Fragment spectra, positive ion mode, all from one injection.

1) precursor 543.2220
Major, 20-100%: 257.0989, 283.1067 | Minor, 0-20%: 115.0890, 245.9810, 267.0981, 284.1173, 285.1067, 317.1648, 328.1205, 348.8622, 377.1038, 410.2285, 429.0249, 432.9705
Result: Ion formula C28H32N4NaO6+; adduct and structure open. This ion alone may not settle the call. Estimated probability 0.97. RT 1.4 min.
Fragment ions: 257.0989: C10H18NaO6+; 377.1038: C22H17O6+

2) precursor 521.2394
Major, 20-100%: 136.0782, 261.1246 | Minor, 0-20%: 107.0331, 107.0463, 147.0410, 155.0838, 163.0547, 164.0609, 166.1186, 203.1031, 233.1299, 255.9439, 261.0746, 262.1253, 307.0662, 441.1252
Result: Ion formula C28H33N4O6+; adduct and structure open. Likely class: Carboxylic acids and derivatives. Estimated probability 1.00. RT 1.5 min.
Fragment ions: 107.0331: C3H7O4+; 107.0463: C2H7N2O3+; 147.0410: C4H7N2O4+; 163.0547: C13H7+; 203.1031: C8H15N2O4+; 233.1299: C13H17N2O2+; 261.1246: C14H17N2O3+; 307.0662: C12H11N4O6+

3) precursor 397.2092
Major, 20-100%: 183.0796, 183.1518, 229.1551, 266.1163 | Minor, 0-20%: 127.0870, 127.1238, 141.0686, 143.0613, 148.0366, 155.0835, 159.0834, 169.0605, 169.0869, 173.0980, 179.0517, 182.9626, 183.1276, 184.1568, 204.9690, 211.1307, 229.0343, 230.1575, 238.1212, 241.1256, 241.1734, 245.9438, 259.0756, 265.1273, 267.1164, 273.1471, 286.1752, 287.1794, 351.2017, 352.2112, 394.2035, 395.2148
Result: C18H29N4O6+; most likely C18H28N4O6 as [M+H]+. No structure assigned. Likely class: Polypeptides. Estimated probability 0.92. RT 2.8 min.
Fragment ions: 127.0870: C6H11N2O+; 127.1238: C7H15N2+; 143.0613: C9H7N2+; 169.0605: C7H9N2O3+; 169.0869: C9H13O3+; 183.0796: C13H11O+; 211.1307: C7H19N2O5+; 229.1551: C11H21N2O3+; 238.1212: C16H16NO+; 286.1752: C13H24N3O4+; 351.2017: C17H27N4O4+
Candidates for C18H28N4O6 [M+H]+, with the chance of each: CCC(C)C(NC(=O)C1CCCN1C(=O)CNC(=O)C1CCC(=O)N1)C(=O)O (in silico) (12%); CC(C)CC(NC(=O)C1CCCN1C(=O)CNC(=O)C1CCC(=O)N1)C(=O)O (in silico) (6%); something else (82%)

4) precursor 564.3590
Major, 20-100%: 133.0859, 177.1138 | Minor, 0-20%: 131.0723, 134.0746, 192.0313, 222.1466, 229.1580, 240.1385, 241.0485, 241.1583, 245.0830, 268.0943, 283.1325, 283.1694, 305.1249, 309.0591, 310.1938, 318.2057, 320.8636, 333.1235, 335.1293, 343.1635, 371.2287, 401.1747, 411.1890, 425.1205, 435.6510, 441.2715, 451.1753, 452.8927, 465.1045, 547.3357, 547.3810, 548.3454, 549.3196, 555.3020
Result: Ion formula C24H54NO13+; adduct and structure open. Estimated probability 0.97. RT 3.2 min.
Fragment ions: 133.0859: C6H13O3+; 177.1138: C11H15NO+•; 240.1385: C16H18NO+; 283.1325: C18H19O3+; 283.1694: C19H23O2+; 305.1249: C13H21O8+; 371.2287: C16H35O9+; 547.3357: C24H51O13+

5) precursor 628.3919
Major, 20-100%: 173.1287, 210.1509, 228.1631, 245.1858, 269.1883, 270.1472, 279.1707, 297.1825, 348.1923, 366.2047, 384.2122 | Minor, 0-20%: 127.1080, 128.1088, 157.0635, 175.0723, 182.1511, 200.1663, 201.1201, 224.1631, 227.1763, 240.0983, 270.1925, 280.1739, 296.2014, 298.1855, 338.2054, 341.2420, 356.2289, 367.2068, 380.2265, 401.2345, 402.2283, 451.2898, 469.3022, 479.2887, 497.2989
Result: C30H54N5O9+; most likely C30H53N5O9 as [M+H]+. No structure assigned. Likely class: Peptidomimetics. Estimated probability 0.91. RT 5.6 min.
Fragment ions: 173.1287: C8H17N2O2+; 175.0723: C6H11N2O4+; 200.1663: C11H22NO2+; 227.1763: C12H23N2O2+; 228.1631: C15H20N2+•; 240.0983: C10H14N3O4+; 245.1858: C12H25N2O3+; 279.1707: C15H23N2O3+; 296.2014: C20H26NO+; 297.1825: C15H25N2O4+; 348.1923: C18H26N3O4+; 366.2047: C18H28N3O5+; 380.2265: C17H34NO8+; 469.3022: C23H41N4O6+

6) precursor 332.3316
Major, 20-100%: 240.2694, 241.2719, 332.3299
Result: [M]+ of C23H42N: Benzyl-dimethyl-tetradecylammonium, CCCCCCCCCCCCCC[N+](C)(C)Cc1ccccc1, or an isomer much like it. Estimated probability 0.92. RT 6.6 min.
Fragment ions: 240.2694: C16H34N+; 332.3299: C23H42N+ (precursor)
Candidates for C23H42N [M]+, with the chance of each: Benzyl-dimethyl-tetradecylammonium, CCCCCCCCCCCCCC[N+](C)(C)Cc1ccccc1 (92%); something else (8%)

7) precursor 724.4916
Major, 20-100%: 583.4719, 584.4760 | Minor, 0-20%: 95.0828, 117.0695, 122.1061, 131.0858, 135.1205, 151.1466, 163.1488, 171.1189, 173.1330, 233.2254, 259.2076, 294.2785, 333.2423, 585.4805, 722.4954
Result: Level 3: PE 35:5 | C40H70NO8P | [M+H]+. RT 8.9 min.
Fragment ions: 117.0695: C9H9+; 131.0858: C10H11+; 173.1330: C13H17+; 233.2254: C17H29+; 259.2076: C18H27O+; 294.2785: C19H36NO+; 333.2423: C21H33O3+; 583.4719: C38H63O4+

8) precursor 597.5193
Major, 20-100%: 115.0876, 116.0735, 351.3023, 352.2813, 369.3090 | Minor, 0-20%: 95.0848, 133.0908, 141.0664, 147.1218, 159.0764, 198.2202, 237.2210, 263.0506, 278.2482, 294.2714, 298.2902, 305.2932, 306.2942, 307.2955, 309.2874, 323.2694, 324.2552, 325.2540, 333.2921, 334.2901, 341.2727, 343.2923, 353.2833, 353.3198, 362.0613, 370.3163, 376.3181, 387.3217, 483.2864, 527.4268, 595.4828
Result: C35H69N2O5+; most likely C35H68N2O5 as [M+H]+. No structure assigned. Likely class: Carboxylic acids and derivatives. Estimated probability 0.94. RT 9.4 min.
Fragment ions: 95.0848: C7H11+; 115.0876: C5H11N2O+; 141.0664: C6H9N2O2+; 159.0764: C6H11N2O3+; 237.2210: C16H29O+; 278.2482: C18H32NO+; 305.2932: C20H37N2+; 323.2694: C19H35N2O2+; 324.2552: C19H34NO3+; 325.2540: C23H33O+; 351.3023: C21H39N2O2+; 369.3090: C21H41N2O3+; 387.3217: C21H43N2O4+
Candidates for C35H68N2O5 [M+H]+, with the chance of each: CCCCCCCCCCCCCC(=O)OC(CCCCCCCCCCCCC)CC(=O)NC(CCCN)C(=O)O (in silico) (16%); something else (84%)

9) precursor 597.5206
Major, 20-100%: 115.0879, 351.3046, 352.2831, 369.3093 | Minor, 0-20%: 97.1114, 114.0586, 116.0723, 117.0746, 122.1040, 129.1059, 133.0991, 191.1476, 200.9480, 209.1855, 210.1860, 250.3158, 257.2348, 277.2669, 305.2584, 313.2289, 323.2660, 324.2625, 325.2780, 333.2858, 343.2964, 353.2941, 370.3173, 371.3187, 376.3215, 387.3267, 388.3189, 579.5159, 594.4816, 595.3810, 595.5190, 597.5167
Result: C35H69N2O5+; most likely C35H68N2O5 as [M+H]+. No structure assigned. Estimated probability 0.95. RT 9.4 min.
Fragment ions: 115.0879: C5H11N2O+; 210.1860: C13H24NO+; 305.2584: C19H33N2O+; 313.2289: C20H29N2O+; 343.2964: C19H39N2O3+; 352.2831: C21H38NO3+; 369.3093: C21H41N2O3+; 371.3187: C22H43O4+; 597.5167: C35H69N2O5+ (precursor)
Candidates for C35H68N2O5 [M+H]+, with the chance of each: CCCCCCCCCCCCCC(=O)OC(CCCCCCCCCCCCC)CC(=O)NC(CCCN)C(=O)O (in silico) (16%); something else (84%)

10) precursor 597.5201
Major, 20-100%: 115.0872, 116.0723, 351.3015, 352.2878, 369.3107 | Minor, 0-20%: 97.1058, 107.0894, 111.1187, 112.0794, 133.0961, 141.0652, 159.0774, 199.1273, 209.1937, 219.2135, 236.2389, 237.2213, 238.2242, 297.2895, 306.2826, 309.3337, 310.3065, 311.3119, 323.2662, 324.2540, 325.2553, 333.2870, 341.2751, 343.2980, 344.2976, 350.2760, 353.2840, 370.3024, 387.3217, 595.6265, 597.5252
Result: C35H69N2O5+; most likely C35H68N2O5 as [M+H]+. No structure assigned. Estimated probability 0.96. RT 9.6 min.
Fragment ions: 115.0872: C5H11N2O+; 133.0961: C5H13N2O2+; 141.0652: C6H9N2O2+; 159.0774: C6H11N2O3+; 237.2213: C16H29O+; 324.2540: C19H34NO3+; 343.2980: C19H39N2O3+; 351.3015: C21H39N2O2+; 352.2878: C21H38NO3+; 369.3107: C21H41N2O3+; 387.3217: C21H43N2O4+; 597.5252: C35H69N2O5+ (precursor)
Candidates for C35H68N2O5 [M+H]+, with the chance of each: CCCCCCCCCCCCCC(=O)OC(CCCCCCCCCCCCC)CC(=O)NC(CCCN)C(=O)O (in silico) (16%); something else (84%)

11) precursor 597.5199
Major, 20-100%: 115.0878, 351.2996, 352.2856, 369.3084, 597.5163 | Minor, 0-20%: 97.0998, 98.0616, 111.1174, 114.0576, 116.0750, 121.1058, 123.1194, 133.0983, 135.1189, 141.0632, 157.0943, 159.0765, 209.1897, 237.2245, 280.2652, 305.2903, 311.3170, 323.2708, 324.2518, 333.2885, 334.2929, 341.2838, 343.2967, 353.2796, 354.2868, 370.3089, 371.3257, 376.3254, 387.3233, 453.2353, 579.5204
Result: C35H69N2O5+; most likely C35H68N2O5 as [M+H]+. No structure assigned. Estimated probability 0.96. RT 9.6 min.
Fragment ions: 111.1174: C8H15+; 115.0878: C5H11N2O+; 133.0983: C5H13N2O2+; 159.0765: C6H11N2O3+; 324.2518: C19H34NO3+; 343.2967: C19H39N2O3+; 351.2996: C21H39N2O2+; 352.2856: C21H38NO3+; 353.2796: C20H37N2O3+; 387.3233: C21H43N2O4+; 597.5163: C35H69N2O5+ (precursor)
Candidates for C35H68N2O5 [M+H]+, with the chance of each: CCCCCCCCCCCCCC(=O)OC(CCCCCCCCCCCCC)CC(=O)NC(CCCN)C(=O)O (in silico) (16%); something else (84%)

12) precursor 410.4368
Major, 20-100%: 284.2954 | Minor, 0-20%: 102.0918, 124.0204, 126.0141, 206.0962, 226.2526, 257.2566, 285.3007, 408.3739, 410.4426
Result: C27H56NO+; most likely C27H55NO as [M+H]+. No structure assigned. Likely class: Fatty Acyls. Estimated probability 0.93. RT 9.7 min.
Fragment ions: 102.0918: C5H12NO+; 284.2954: C18H38NO+
Candidates for C27H55NO [M+H]+, with the chance of each: N-nonyloctadecanamide, CCCCCCCCCCCCCCCCCC(=O)NCCCCCCCCC (13%); N-(7-methyloctyl)octadecanamide, CCCCCCCCCCCCCCCCCC(=O)NCCCCCCC(C)C (4%); something else (83%)

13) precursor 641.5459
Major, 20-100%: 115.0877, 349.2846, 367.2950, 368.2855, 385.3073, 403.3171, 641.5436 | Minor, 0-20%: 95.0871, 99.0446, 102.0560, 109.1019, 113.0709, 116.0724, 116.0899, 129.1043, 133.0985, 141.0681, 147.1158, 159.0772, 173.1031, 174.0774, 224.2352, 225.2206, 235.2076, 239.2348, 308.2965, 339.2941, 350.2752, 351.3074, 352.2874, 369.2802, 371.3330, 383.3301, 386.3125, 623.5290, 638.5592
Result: C37H73N2O6+; most likely C37H72N2O6 as [M+H]+. No structure assigned. Likely class: Carboxylic acids and derivatives. Estimated probability 0.94. RT 12.3 min.
Fragment ions: 99.0446: C5H7O2+; 102.0560: C4H8NO2+; 109.1019: C8H13+; 113.0709: C5H9N2O+; 115.0877: C5H11N2O+; 133.0985: C5H13N2O2+; 147.1158: C11H15+; 159.0772: C6H11N2O3+; 174.0774: C7H12NO4+; 225.2206: C15H29O+; 235.2076: C16H27O+; 308.2965: C20H38NO+; 339.2941: C24H37N+•; 349.2846: C21H37N2O2+; 351.3074: C26H39+; 367.2950: C21H39N2O3+; 383.3301: C22H43N2O3+; 385.3073: C21H41N2O4+; 403.3171: C21H43N2O5+; 641.5436: C37H73N2O6+ (precursor)

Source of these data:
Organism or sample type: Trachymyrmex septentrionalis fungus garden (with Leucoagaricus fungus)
Mass spectrometer: maXis
Sample: extract: dichloromethane-methanol 2:1; latitude and longitude as deposited: 34.58 N, 78.45 W; setting: North Carolina (colony collection site); health: healthy; method: UPLC C18 reversed phase, maXis Q-TOF, ESI positive; material: fungus garden
Data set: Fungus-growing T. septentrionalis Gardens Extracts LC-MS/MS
Tags: Trachymyrmex septentrionalis
